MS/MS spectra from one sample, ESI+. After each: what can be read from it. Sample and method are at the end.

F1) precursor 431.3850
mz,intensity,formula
83.0847,2,
85.1003,1,
97.1004,4,
111.1169,6,C8H15+
125.1316,3,
139.1489,1,
164.0835,2,
165.0912,100,C10H13O2+
166.0939,8,
431.3860,45,precursor
ID: alpha-Tocopherol, Cc1c(C)c2c(c(C)c1O)CCC(C)(CCCC(C)CCCC(C)CCCC(C)C)O2 or a close isomer (C29H50O2, [M+H]+). RT 1074 s.
Chance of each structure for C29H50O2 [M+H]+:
  alpha-Tocopherol, Cc1c(C)c2c(c(C)c1O)CCC(C)(CCCC(C)CCCC(C)CCCC(C)C)O2, p=13%
  not listed, p=87%

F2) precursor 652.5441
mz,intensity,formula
95.0855,47,C7H11+
109.0998,24,
121.1011,16,
123.1159,19,C9H15+
137.1315,19,C10H17+
243.2104,19,C18H27+
261.2221,18,C18H29O+
293.2459,100,C19H33O2+
409.3816,17,
617.5102,17,C39H69O5+ (loss of H2O + NH3)
ID: Ion C39H74NO6+, likely [M+NH4]+ of C39H70O6; structure open. RT 1081 s.

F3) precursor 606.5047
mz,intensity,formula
95.0858,7,C7H11+
261.2209,24,C18H29O+
311.2570,100,C19H35O3+
312.2594,14,
335.2564,98,C21H35O3+
336.2593,12,
337.2751,8,
571.4698,32,C37H63O4+ (loss of H2O + NH3)
572.4722,8,
589.4806,10,C37H65O5+ (loss of NH3)
ID: [M+NH4]+ of DG 16:1_18:3, C37H64O5 (rule-based lipid annotation). RT 1085 s.

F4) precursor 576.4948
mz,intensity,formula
107.0862,12,C8H11+
121.1002,14,
133.1013,25,
135.1161,24,
149.1318,21,C11H17+
159.1164,22,
173.1331,18,
241.1945,12,C18H25+
259.2057,20,C18H27O+
277.2155,100,C18H29O2+
ID: Ion C36H66NO4+, likely [M+NH4]+ of C36H62O4; structure open. Class: Fatty Acyls. RT 1083 s.

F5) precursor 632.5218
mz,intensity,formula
81.0697,9,C6H9+
95.0851,12,C7H11+
109.1012,11,C8H13+
121.1013,10,
261.2209,26,C18H29O+
335.2576,66,C21H35O3+
337.2732,77,C21H37O3+
597.4866,100,C39H65O4+ (loss of H2O + NH3)
598.4890,25,
615.4982,34,C39H67O5+ (loss of NH3)
ID: Head-group and chain ions give diacylglycerol: DG 18:2_18:3, C39H66O5, [M+NH4]+. Chain lengths come from the fragments; sn-positions and double-bond positions are open. RT 1089 s.

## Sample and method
Source given for the study: eudicotyledons
Acquired on: Maxis II q-TOF
Preparation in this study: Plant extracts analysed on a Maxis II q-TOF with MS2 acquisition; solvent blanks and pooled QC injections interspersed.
Dataset: Various plant parts
